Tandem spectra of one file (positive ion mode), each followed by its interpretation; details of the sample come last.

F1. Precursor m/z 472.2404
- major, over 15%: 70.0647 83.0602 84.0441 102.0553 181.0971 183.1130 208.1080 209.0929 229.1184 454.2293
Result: Likely formula C20H33N5O8 ([M+H]+, ion C20H34N5O8+). RT = 6.3 min.
Peak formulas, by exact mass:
454.2293 = C20H32N5O7+ (H2O lost)
229.1184 = C10H17N2O4+
209.0929 = C10H13N2O3+
208.1080 = C10H14N3O2+
183.1130 = C9H15N2O2+
181.0971 = C9H13N2O2+
102.0553 = C4H8NO2+
84.0441 = C4H6NO+
83.0602 = C4H7N2+
70.0647 = C4H8N+
Ranked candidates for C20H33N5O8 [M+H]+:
CC(C)C(NC(=O)C(CCC(=O)O)NC(=O)C1CCCN1C(=O)C(N)CCC(N)=O)C(=O)O (in silico): 0.12
something else: 0.88

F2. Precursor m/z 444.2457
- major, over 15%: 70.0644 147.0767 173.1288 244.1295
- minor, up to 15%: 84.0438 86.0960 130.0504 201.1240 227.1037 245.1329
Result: Likely formula C19H33N5O7 ([M+H]+, ion C19H34N5O7+). RT = 6.5 min.
Peak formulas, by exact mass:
244.1295 = C10H18N3O4+
227.1037 = C10H15N2O4+
173.1288 = C8H17N2O2+
147.0767 = C5H11N2O3+
86.0960 = C5H12N+
70.0644 = C4H8N+
Ranked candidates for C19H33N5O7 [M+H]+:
CCC(C)C(NC(=O)C(N)CO)C(=O)N1CCCC1C(=O)NC(CCC(N)=O)C(=O)O (in silico): 0.07
CC(C)CC(NC(=O)C(N)CO)C(=O)N1CCCC1C(=O)NC(CCC(N)=O)C(=O)O (in silico): 0.06
something else: 0.87

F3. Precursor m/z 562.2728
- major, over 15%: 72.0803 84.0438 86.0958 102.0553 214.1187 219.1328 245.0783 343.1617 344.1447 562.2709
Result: Likely formula C23H39N5O11 ([M+H]+, ion C23H40N5O11+). RT = 6.4 min.
Peak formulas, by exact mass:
562.2709 = C23H40N5O11+ precursor
344.1447 = C14H22N3O7+
214.1187 = C9H16N3O3+
102.0553 = C4H8NO2+
86.0958 = C5H12N+
84.0438 = C4H6NO+
72.0803 = C4H10N+
Ranked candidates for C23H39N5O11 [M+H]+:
CC(C)CC(NC(=O)C(CCC(=O)O)NC(=O)C(CC(=O)O)NC(=O)C(N)C(C)C)C(=O)NC(CO)C(=O)O (in silico): 0.08
CCC(C)C(NC(=O)C(CCC(=O)O)NC(=O)C(CC(=O)O)NC(=O)C(N)C(C)C)C(=O)NC(CO)C(=O)O (in silico): 0.04
something else: 0.88

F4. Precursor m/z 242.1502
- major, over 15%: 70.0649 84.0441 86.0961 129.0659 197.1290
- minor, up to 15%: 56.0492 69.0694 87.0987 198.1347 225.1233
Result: Ion formula C11H20N3O3+; adduct and structure open. RT = 6.4 min.
Peak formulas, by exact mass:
225.1233 = C11H17N2O3+ (NH3 lost)
197.1290 = C10H17N2O2+ (CH3NO lost)
129.0659 = C5H9N2O2+
86.0961 = C5H12N+
84.0441 = C4H6NO+
70.0649 = C4H8N+
69.0694 = C5H9+
56.0492 = C3H6N+

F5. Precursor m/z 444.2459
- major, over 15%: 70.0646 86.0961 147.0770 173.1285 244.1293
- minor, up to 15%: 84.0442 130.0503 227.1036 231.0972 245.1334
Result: Likely formula C19H33N5O7 ([M+H]+, ion C19H34N5O7+). RT = 6.5 min.
Peak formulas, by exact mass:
244.1293 = C10H18N3O4+
231.0972 = C9H15N2O5+
227.1036 = C10H15N2O4+
173.1285 = C8H17N2O2+
147.0770 = C5H11N2O3+
130.0503 = C5H8NO3+
86.0961 = C5H12N+
84.0442 = C4H6NO+
70.0646 = C4H8N+

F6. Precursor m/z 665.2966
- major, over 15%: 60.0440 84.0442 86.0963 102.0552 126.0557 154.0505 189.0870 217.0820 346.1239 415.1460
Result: Likely formula C26H44N6O14 ([M+H]+, ion C26H45N6O14+). Likely class: Polypeptides. RT = 6.3 min.
Peak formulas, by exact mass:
217.0820 = C8H13N2O5+
189.0870 = C7H13N2O4+
154.0505 = C7H8NO3+
126.0557 = C6H8NO2+
102.0552 = C4H8NO2+
86.0963 = C5H12N+
84.0442 = C4H6NO+
60.0440 = C2H6NO+

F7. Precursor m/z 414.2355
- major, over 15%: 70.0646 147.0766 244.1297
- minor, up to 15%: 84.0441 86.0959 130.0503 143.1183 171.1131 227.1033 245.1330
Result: Likely formula C18H31N5O6 ([M+H]+, ion C18H32N5O6+). Likely class: Polypeptides. RT = 6.4 min.
Peak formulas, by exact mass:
244.1297 = C10H18N3O4+
227.1033 = C10H15N2O4+
147.0766 = C5H11N2O3+
143.1183 = C7H15N2O+
86.0959 = C5H12N+
70.0646 = C4H8N+
Ranked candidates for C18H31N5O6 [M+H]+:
CC(C)CC(NC(=O)CN)C(=O)N1CCCC1C(=O)NC(CCC(N)=O)C(=O)O (in silico): 0.06
CCC(C)C(NC(=O)CN)C(=O)N1CCCC1C(=O)NC(CCC(N)=O)C(=O)O (in silico): 0.05
something else: 0.89

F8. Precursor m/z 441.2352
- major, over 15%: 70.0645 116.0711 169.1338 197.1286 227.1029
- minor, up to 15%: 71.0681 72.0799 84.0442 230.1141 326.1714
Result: Likely formula C20H32N4O7 ([M+H]+, ion C20H33N4O7+). RT = 6.3 min.
Peak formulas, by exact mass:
326.1714 = C15H24N3O5+
230.1141 = C9H16N3O4+
227.1029 = C10H15N2O4+
197.1286 = C10H17N2O2+
169.1338 = C9H17N2O+
116.0711 = C5H10NO2+
84.0442 = C4H6NO+
72.0799 = C4H10N+
70.0645 = C4H8N+
Ranked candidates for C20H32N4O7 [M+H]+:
CC(C)C(NC(=O)C1CCCN1)C(=O)NC(CCC(=O)O)C(=O)N1CCCC1C(=O)O (in silico): 0.22
something else: 0.78

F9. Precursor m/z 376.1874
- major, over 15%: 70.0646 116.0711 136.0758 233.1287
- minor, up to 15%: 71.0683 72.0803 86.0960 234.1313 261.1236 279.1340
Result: Likely formula C19H25N3O5 ([M+H]+, ion C19H26N3O5+). RT = 6.5 min.
Peak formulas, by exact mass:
279.1340 = C14H19N2O4+ (C5H7NO lost)
261.1236 = C14H17N2O3+
233.1287 = C13H17N2O2+
136.0758 = C8H10NO+
116.0711 = C5H10NO2+
86.0960 = C5H12N+
72.0803 = C4H10N+
70.0646 = C4H8N+
Ranked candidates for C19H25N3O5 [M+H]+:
Pro-Tyr-Pro, O=C(NC(Cc1ccc(O)cc1)C(=O)N1CCCC1C(=O)O)C1CCCN1: 0.46
Tyr-Pro-Pro, NC(Cc1ccc(O)cc1)C(=O)N1CCCC1C(=O)N1CCCC1C(=O)O: 0.06
something else: 0.48

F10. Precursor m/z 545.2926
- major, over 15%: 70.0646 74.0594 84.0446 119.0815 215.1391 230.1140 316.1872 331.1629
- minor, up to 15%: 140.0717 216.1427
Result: Likely formula C23H40N6O9 ([M+H]+, ion C23H41N6O9+). RT = 6.3 min.
Peak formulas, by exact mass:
316.1872 = C14H26N3O5+
230.1140 = C9H16N3O4+
215.1391 = C10H19N2O3+
140.0717 = C7H10NO2+
119.0815 = C4H11N2O2+
84.0446 = C4H6NO+
74.0594 = C3H8NO+
70.0646 = C4H8N+

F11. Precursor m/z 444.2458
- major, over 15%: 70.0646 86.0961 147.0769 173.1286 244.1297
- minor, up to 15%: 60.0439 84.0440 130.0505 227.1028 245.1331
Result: Likely formula C19H33N5O7 ([M+H]+, ion C19H34N5O7+). RT = 6.5 min.
Peak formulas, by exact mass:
244.1297 = C10H18N3O4+
227.1028 = C10H15N2O4+
173.1286 = C8H17N2O2+
147.0769 = C5H11N2O3+
130.0505 = C5H8NO3+
86.0961 = C5H12N+
84.0440 = C4H6NO+
70.0646 = C4H8N+
60.0439 = C2H6NO+

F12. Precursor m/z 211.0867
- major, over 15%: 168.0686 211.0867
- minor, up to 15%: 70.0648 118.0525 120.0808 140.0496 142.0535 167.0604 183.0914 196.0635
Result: Ion formula C13H11N2O+; adduct and structure open. May be an in-source fragment. RT = 6.4 min.
Peak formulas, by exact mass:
211.0867 = C13H11N2O+ precursor
196.0635 = C12H8N2O+•
183.0914 = C12H11N2+ (CO lost)
168.0686 = C11H8N2+•
167.0604 = C11H7N2+ (C2H4O lost)
142.0535 = C9H6N2+•
140.0496 = C10H6N+ (C3H5NO lost)

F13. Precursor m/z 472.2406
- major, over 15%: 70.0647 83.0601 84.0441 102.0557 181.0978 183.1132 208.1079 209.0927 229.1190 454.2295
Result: Likely formula C20H33N5O8 ([M+H]+, ion C20H34N5O8+). RT = 6.3 min.
Peak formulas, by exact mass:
454.2295 = C20H32N5O7+ (H2O lost)
229.1190 = C10H17N2O4+
209.0927 = C10H13N2O3+
208.1079 = C10H14N3O2+
183.1132 = C9H15N2O2+
181.0978 = C9H13N2O2+
102.0557 = C4H8NO2+
84.0441 = C4H6NO+
83.0601 = C4H7N2+
70.0647 = C4H8N+
Ranked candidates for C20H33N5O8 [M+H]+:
CC(C)C(NC(=O)C(CCC(=O)O)NC(=O)C1CCCN1C(=O)C(N)CCC(N)=O)C(=O)O (in silico): 0.12
something else: 0.88

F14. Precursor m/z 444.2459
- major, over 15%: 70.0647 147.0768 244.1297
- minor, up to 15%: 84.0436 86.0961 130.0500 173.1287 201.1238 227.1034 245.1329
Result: Likely formula C19H33N5O7 ([M+H]+, ion C19H34N5O7+). RT = 6.5 min.
Peak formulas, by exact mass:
244.1297 = C10H18N3O4+
227.1034 = C10H15N2O4+
173.1287 = C8H17N2O2+
147.0768 = C5H11N2O3+
86.0961 = C5H12N+
70.0647 = C4H8N+
Ranked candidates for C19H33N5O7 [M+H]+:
CCC(C)C(NC(=O)C(N)CO)C(=O)N1CCCC1C(=O)NC(CCC(N)=O)C(=O)O (in silico): 0.13
CC(C)CC(NC(=O)C(N)CO)C(=O)N1CCCC1C(=O)NC(CCC(N)=O)C(=O)O (in silico): 0.06
something else: 0.81

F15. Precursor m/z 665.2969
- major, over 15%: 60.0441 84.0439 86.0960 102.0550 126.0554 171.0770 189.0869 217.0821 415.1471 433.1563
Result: Likely formula C26H44N6O14 ([M+H]+, ion C26H45N6O14+). RT = 6.3 min.
Peak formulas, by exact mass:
217.0821 = C8H13N2O5+
189.0869 = C7H13N2O4+
171.0770 = C7H11N2O3+
126.0554 = C6H8NO2+
102.0550 = C4H8NO2+
86.0960 = C5H12N+
84.0439 = C4H6NO+
60.0441 = C2H6NO+

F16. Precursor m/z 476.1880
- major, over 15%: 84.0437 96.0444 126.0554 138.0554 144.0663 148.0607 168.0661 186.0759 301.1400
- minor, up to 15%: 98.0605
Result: Formula C19H29N3O11, ion [M+H]+. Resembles (anNAM)-Ae (CC(=O)NC1C2OCC(O2)C(O)C1OC(C)C(=O)NC(C)C(=O)NC(CCC(=O)O)C(=O)O) but not peak for peak; possibly an isomer. RT = 6.5 min.
Peak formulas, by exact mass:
301.1400 = C13H21N2O6+
186.0759 = C8H12NO4+
168.0661 = C8H10NO3+
148.0607 = C5H10NO4+
144.0663 = C6H10NO3+
138.0554 = C7H8NO2+
126.0554 = C6H8NO2+
98.0605 = C5H8NO+

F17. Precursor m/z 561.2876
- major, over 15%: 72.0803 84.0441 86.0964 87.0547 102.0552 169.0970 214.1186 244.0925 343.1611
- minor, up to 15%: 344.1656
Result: Likely formula C23H40N6O10 ([M+H]+, ion C23H41N6O10+). RT = 6.3 min.
Peak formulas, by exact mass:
244.0925 = C9H14N3O5+
214.1186 = C9H16N3O3+
169.0970 = C8H13N2O2+
102.0552 = C4H8NO2+
87.0547 = C3H7N2O+
86.0964 = C5H12N+
84.0441 = C4H6NO+
72.0803 = C4H10N+

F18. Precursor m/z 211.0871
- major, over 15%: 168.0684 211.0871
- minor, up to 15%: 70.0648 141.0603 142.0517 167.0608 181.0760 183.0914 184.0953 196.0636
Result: Formula C13H10N2O, ion [M+H]+. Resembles Pyocyanin (Cn1c2cccc(=O)c-2nc2ccccc21) but not peak for peak; possibly an isomer. Ambiguous: 2-Methoxyphenazine (COc1ccc2nc3ccccc3nc2c1) fits too. RT = 6.4 min.
Peak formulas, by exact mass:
211.0871 = C13H11N2O+ precursor
196.0636 = C12H8N2O+•
183.0914 = C12H11N2+ (CO lost)
181.0760 = C12H9N2+ (CH2O lost)
168.0684 = C11H8N2+•
167.0608 = C11H7N2+ (C2H4O lost)

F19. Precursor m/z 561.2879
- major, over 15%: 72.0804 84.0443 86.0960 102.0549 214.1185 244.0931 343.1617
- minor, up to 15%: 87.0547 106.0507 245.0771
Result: Likely formula C23H40N6O10 ([M+H]+, ion C23H41N6O10+). Likely class: Carboxylic acids and derivatives. RT = 6.3 min.
Peak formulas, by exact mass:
245.0771 = C9H13N2O6+
244.0931 = C9H14N3O5+
214.1185 = C9H16N3O3+
106.0507 = C3H8NO3+
102.0549 = C4H8NO2+
87.0547 = C3H7N2O+
86.0960 = C5H12N+
84.0443 = C4H6NO+
72.0804 = C4H10N+

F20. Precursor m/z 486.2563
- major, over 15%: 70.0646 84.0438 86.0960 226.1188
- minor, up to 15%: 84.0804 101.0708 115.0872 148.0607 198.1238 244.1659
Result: Likely formula C21H35N5O8 ([M+H]+, ion C21H36N5O8+). RT = 6.4 min.
Peak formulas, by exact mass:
244.1659 = C11H22N3O3+
226.1188 = C10H16N3O3+
198.1238 = C9H16N3O2+
148.0607 = C5H10NO4+
115.0872 = C5H11N2O+
101.0708 = C4H9N2O+
86.0960 = C5H12N+
84.0804 = C5H10N+
84.0438 = C4H6NO+
70.0646 = C4H8N+
Ranked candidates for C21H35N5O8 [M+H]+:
CC(C)CC(NC(=O)C(CCC(N)=O)NC(=O)C1CCCN1)C(=O)NC(CCC(=O)O)C(=O)O (in silico): 0.08
CCC(C)C(NC(=O)C(CCC(N)=O)NC(=O)C1CCCN1)C(=O)NC(CCC(=O)O)C(=O)O (in silico): 0.06
something else: 0.86

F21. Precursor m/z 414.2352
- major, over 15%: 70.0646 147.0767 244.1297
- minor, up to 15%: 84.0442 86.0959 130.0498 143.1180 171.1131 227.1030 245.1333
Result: Likely formula C18H31N5O6 ([M+H]+, ion C18H32N5O6+). RT = 6.4 min.
Peak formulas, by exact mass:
244.1297 = C10H18N3O4+
227.1030 = C10H15N2O4+
147.0767 = C5H11N2O3+
143.1180 = C7H15N2O+
130.0498 = C5H8NO3+
86.0959 = C5H12N+
70.0646 = C4H8N+
Ranked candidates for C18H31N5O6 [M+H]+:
CC(C)CC(NC(=O)CN)C(=O)N1CCCC1C(=O)NC(CCC(N)=O)C(=O)O (in silico): 0.06
CCC(C)C(NC(=O)CN)C(=O)N1CCCC1C(=O)NC(CCC(N)=O)C(=O)O (in silico): 0.05
something else: 0.89

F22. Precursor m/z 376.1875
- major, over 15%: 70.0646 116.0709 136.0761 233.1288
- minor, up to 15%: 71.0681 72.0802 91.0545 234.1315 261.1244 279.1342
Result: Likely formula C19H25N3O5 ([M+H]+, ion C19H26N3O5+). RT = 6.5 min.
Peak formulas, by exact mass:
279.1342 = C14H19N2O4+ (C5H7NO lost)
261.1244 = C14H17N2O3+
233.1288 = C13H17N2O2+
136.0761 = C8H10NO+
116.0709 = C5H10NO2+
72.0802 = C4H10N+
70.0646 = C4H8N+
Ranked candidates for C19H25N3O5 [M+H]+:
Pro-Tyr-Pro, O=C(NC(Cc1ccc(O)cc1)C(=O)N1CCCC1C(=O)O)C1CCCN1: 0.46
Tyr-Pro-Pro, NC(Cc1ccc(O)cc1)C(=O)N1CCCC1C(=O)N1CCCC1C(=O)O: 0.06
something else: 0.48

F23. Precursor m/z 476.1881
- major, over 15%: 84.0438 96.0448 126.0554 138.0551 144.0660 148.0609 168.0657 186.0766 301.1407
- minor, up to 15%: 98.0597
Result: [M+H]+ of C19H29N3O11. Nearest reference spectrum (anNAM)-Ae, CC(=O)NC1C2OCC(O2)C(O)C1OC(C)C(=O)NC(C)C(=O)NC(CCC(=O)O)C(=O)O; the fit is partial, so an isomer is as likely. RT = 6.4 min.
Peak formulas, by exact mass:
301.1407 = C13H21N2O6+
186.0766 = C8H12NO4+
168.0657 = C8H10NO3+
148.0609 = C5H10NO4+
144.0660 = C6H10NO3+
138.0551 = C7H8NO2+
126.0554 = C6H8NO2+
98.0597 = C5H8NO+

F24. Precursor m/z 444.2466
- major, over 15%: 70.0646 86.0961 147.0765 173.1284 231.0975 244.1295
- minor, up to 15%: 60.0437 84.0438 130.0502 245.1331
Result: Likely formula C19H33N5O7 ([M+H]+, ion C19H34N5O7+). RT = 6.5 min.
Peak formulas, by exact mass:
244.1295 = C10H18N3O4+
231.0975 = C9H15N2O5+
173.1284 = C8H17N2O2+
147.0765 = C5H11N2O3+
130.0502 = C5H8NO3+
86.0961 = C5H12N+
84.0438 = C4H6NO+
70.0646 = C4H8N+
60.0437 = C2H6NO+

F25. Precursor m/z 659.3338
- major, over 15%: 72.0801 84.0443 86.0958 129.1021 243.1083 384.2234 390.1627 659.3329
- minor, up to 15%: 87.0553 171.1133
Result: Likely formula C27H46N8O11 ([M+H]+, ion C27H47N8O11+). Likely class: Polypeptides. RT = 6.5 min.
Peak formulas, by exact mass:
659.3329 = C27H47N8O11+ precursor
390.1627 = C14H24N5O8+
171.1133 = C8H15N2O2+
129.1021 = C6H13N2O+
87.0553 = C3H7N2O+
86.0958 = C5H12N+
84.0443 = C4H6NO+
72.0801 = C4H10N+

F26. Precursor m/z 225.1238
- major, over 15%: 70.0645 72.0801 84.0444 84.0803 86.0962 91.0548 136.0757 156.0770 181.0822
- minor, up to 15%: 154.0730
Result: Ion formula C11H17N2O3+; adduct and structure open. RT = 6.5 min.
Peak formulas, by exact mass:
154.0730 = C7H10N2O2+•
136.0757 = C8H10NO+ (C3H7NO2 lost)
91.0548 = C7H7+
86.0962 = C5H12N+
84.0803 = C5H10N+
84.0444 = C4H6NO+
72.0801 = C4H10N+
70.0645 = C4H8N+

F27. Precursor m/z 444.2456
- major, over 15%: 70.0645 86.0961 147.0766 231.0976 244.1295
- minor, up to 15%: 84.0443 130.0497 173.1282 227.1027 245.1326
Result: Likely formula C19H33N5O7 ([M+H]+, ion C19H34N5O7+). RT = 6.5 min.
Peak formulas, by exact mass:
244.1295 = C10H18N3O4+
231.0976 = C9H15N2O5+
227.1027 = C10H15N2O4+
173.1282 = C8H17N2O2+
147.0766 = C5H11N2O3+
130.0497 = C5H8NO3+
86.0961 = C5H12N+
84.0443 = C4H6NO+
70.0645 = C4H8N+

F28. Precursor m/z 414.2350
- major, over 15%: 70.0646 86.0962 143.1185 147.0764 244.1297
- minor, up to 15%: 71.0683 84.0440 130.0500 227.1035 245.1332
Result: Likely formula C18H31N5O6 ([M+H]+, ion C18H32N5O6+). RT = 6.4 min.
Peak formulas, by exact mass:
244.1297 = C10H18N3O4+
227.1035 = C10H15N2O4+
147.0764 = C5H11N2O3+
143.1185 = C7H15N2O+
130.0500 = C5H8NO3+
86.0962 = C5H12N+
84.0440 = C4H6NO+
70.0646 = C4H8N+
Ranked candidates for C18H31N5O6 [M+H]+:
CC(C)CC(NC(=O)CN)C(=O)N1CCCC1C(=O)NC(CCC(N)=O)C(=O)O (in silico): 0.06
CCC(C)C(NC(=O)CN)C(=O)N1CCCC1C(=O)NC(CCC(N)=O)C(=O)O (in silico): 0.05
something else: 0.89

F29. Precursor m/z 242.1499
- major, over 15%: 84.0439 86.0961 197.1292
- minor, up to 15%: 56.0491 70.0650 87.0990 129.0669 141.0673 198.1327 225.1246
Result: Ion formula C11H20N3O3+; adduct and structure open. Likely class: Carboxylic acids and derivatives. RT = 6.5 min.
Peak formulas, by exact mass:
225.1246 = C11H17N2O3+ (NH3 lost)
197.1292 = C10H17N2O2+ (CH3NO lost)
129.0669 = C5H9N2O2+
86.0961 = C5H12N+
84.0439 = C4H6NO+

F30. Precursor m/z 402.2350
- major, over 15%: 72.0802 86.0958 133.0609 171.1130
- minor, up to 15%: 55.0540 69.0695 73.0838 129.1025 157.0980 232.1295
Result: Likely formula C17H31N5O6 ([M+H]+, ion C17H32N5O6+). Likely class: Polypeptides. RT = 6.3 min.
Peak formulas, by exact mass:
232.1295 = C9H18N3O4+
171.1130 = C8H15N2O2+
157.0980 = C7H13N2O2+
133.0609 = C4H9N2O3+
129.1025 = C6H13N2O+
86.0958 = C5H12N+
72.0802 = C4H10N+
69.0695 = C5H9+
55.0540 = C4H7+
Ranked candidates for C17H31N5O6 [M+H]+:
CCC(C)C(N)C(=O)NCC(=O)NC(C(=O)NC(CC(N)=O)C(=O)O)C(C)C (in silico): 0.10
CC(C)CC(N)C(=O)NCC(=O)NC(C(=O)NC(CC(N)=O)C(=O)O)C(C)C (in silico): 0.06
something else: 0.84

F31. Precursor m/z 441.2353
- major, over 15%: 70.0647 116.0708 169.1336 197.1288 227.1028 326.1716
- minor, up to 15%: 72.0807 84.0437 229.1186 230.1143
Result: Likely formula C20H32N4O7 ([M+H]+, ion C20H33N4O7+). RT = 6.3 min.
Peak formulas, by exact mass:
326.1716 = C15H24N3O5+
230.1143 = C9H16N3O4+
229.1186 = C10H17N2O4+
227.1028 = C10H15N2O4+
197.1288 = C10H17N2O2+
169.1336 = C9H17N2O+
116.0708 = C5H10NO2+
84.0437 = C4H6NO+
72.0807 = C4H10N+
70.0647 = C4H8N+
Ranked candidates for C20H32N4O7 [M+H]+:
CC(C)C(NC(=O)C1CCCN1)C(=O)NC(CCC(=O)O)C(=O)N1CCCC1C(=O)O (in silico): 0.22
something else: 0.78

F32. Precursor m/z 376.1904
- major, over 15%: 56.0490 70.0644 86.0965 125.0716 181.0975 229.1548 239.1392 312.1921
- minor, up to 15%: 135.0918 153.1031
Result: Likely formula C16H29N3O5S ([M+H]+, ion C16H30N3O5S+). RT = 6.3 min.
Peak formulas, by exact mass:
312.1921 = C15H26N3O4+ (CH4OS lost)
239.1392 = C12H19N2O3+
229.1548 = C11H21N2O3+
181.0975 = C9H13N2O2+
153.1031 = C8H13N2O+
135.0918 = C8H11N2+
125.0716 = C6H9N2O+
86.0965 = C5H12N+
70.0644 = C4H8N+
56.0490 = C3H6N+
Ranked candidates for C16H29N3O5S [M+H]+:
CCC(C)C(NC(=O)C1CCCN1C(=O)C(N)CCS(C)=O)C(=O)O (in silico): 0.12
CC(C)CC(NC(=O)C1CCCN1C(=O)C(N)CCS(C)=O)C(=O)O (in silico): 0.06
something else: 0.82

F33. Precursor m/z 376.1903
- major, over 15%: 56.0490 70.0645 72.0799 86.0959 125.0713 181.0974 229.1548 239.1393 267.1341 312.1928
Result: Likely formula C16H29N3O5S ([M+H]+, ion C16H30N3O5S+). RT = 6.4 min.
Peak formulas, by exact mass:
312.1928 = C15H26N3O4+ (CH4OS lost)
267.1341 = C13H19N2O4+
239.1393 = C12H19N2O3+
229.1548 = C11H21N2O3+
181.0974 = C9H13N2O2+
125.0713 = C6H9N2O+
86.0959 = C5H12N+
72.0799 = C4H10N+
70.0645 = C4H8N+
56.0490 = C3H6N+
Ranked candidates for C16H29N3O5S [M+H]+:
CCC(C)C(NC(=O)C1CCCN1C(=O)C(N)CCS(C)=O)C(=O)O (in silico): 0.12
CC(C)CC(NC(=O)C1CCCN1C(=O)C(N)CCS(C)=O)C(=O)O (in silico): 0.06
something else: 0.82

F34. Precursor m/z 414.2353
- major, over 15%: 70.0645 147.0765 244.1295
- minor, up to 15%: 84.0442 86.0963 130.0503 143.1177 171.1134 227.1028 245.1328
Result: Likely formula C18H31N5O6 ([M+H]+, ion C18H32N5O6+). RT = 6.4 min.
Peak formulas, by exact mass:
244.1295 = C10H18N3O4+
227.1028 = C10H15N2O4+
147.0765 = C5H11N2O3+
143.1177 = C7H15N2O+
86.0963 = C5H12N+
70.0645 = C4H8N+
Ranked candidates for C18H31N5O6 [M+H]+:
CC(C)CC(NC(=O)CN)C(=O)N1CCCC1C(=O)NC(CCC(N)=O)C(=O)O (in silico): 0.06
CCC(C)C(NC(=O)CN)C(=O)N1CCCC1C(=O)NC(CCC(N)=O)C(=O)O (in silico): 0.05
something else: 0.89

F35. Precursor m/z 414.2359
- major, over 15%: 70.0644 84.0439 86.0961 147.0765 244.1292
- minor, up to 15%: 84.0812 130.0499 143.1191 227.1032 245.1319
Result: Likely formula C18H31N5O6 ([M+H]+, ion C18H32N5O6+). Likely class: Polypeptides. RT = 6.4 min.
Peak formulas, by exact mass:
244.1292 = C10H18N3O4+
227.1032 = C10H15N2O4+
147.0765 = C5H11N2O3+
130.0499 = C5H8NO3+
86.0961 = C5H12N+
84.0812 = C5H10N+
84.0439 = C4H6NO+
70.0644 = C4H8N+
Ranked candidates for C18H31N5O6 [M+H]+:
CC(C)CC(NC(=O)CN)C(=O)N1CCCC1C(=O)NC(CCC(N)=O)C(=O)O (in silico): 0.06
CCC(C)C(NC(=O)CN)C(=O)N1CCCC1C(=O)NC(CCC(N)=O)C(=O)O (in silico): 0.05
something else: 0.89

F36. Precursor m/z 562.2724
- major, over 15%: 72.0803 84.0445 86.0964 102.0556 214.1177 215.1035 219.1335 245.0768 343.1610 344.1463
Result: Likely formula C23H39N5O11 ([M+H]+, ion C23H40N5O11+). RT = 6.4 min.
Peak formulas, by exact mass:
344.1463 = C14H22N3O7+
245.0768 = C9H13N2O6+
219.1335 = C9H19N2O4+
215.1035 = C9H15N2O4+
102.0556 = C4H8NO2+
86.0964 = C5H12N+
84.0445 = C4H6NO+
72.0803 = C4H10N+
Ranked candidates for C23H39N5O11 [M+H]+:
CC(C)CC(NC(=O)C(CCC(=O)O)NC(=O)C(CC(=O)O)NC(=O)C(N)C(C)C)C(=O)NC(CO)C(=O)O (in silico): 0.08
CCC(C)C(NC(=O)C(CCC(=O)O)NC(=O)C(CC(=O)O)NC(=O)C(N)C(C)C)C(=O)NC(CO)C(=O)O (in silico): 0.04
something else: 0.88

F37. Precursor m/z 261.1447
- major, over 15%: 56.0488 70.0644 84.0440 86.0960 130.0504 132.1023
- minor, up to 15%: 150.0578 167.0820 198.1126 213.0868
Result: Tentative: gamma-Glutamylleucine (C11H20N2O5, [M+H]+), CC(C)CC(N=C(O)CCC(N)C(=O)O)C(=O)O, or a close isomer. RT = 6.3 min.
Peak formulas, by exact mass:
198.1126 = C10H16NO3+ (CH5NO2 lost)
132.1023 = C6H14NO2+
130.0504 = C5H8NO3+
86.0960 = C5H12N+
84.0440 = C4H6NO+
56.0488 = C3H6N+

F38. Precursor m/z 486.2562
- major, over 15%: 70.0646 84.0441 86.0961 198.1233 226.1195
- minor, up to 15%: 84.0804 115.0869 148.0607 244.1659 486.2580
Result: Likely formula C21H35N5O8 ([M+H]+, ion C21H36N5O8+). RT = 6.4 min.
Peak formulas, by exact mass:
486.2580 = C21H36N5O8+ precursor
244.1659 = C11H22N3O3+
226.1195 = C10H16N3O3+
198.1233 = C9H16N3O2+
148.0607 = C5H10NO4+
115.0869 = C5H11N2O+
86.0961 = C5H12N+
84.0804 = C5H10N+
84.0441 = C4H6NO+
70.0646 = C4H8N+
Ranked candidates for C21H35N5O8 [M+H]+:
CC(C)CC(NC(=O)C(CCC(N)=O)NC(=O)C1CCCN1)C(=O)NC(CCC(=O)O)C(=O)O (in silico): 0.08
CCC(C)C(NC(=O)C(CCC(N)=O)NC(=O)C1CCCN1)C(=O)NC(CCC(=O)O)C(=O)O (in silico): 0.06
something else: 0.86

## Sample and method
Sample origin: Pseudomonas aeruginosa
Acquired on: timsTOF Pro
Sample: material: bacterial cell pellet; time: grown to OD600 about 2; medium: LB medium; strain: isolate ESP058; method: reversed-phase C18 LC-MS, ESI positive, timsTOF Pro; extract: methanol
Data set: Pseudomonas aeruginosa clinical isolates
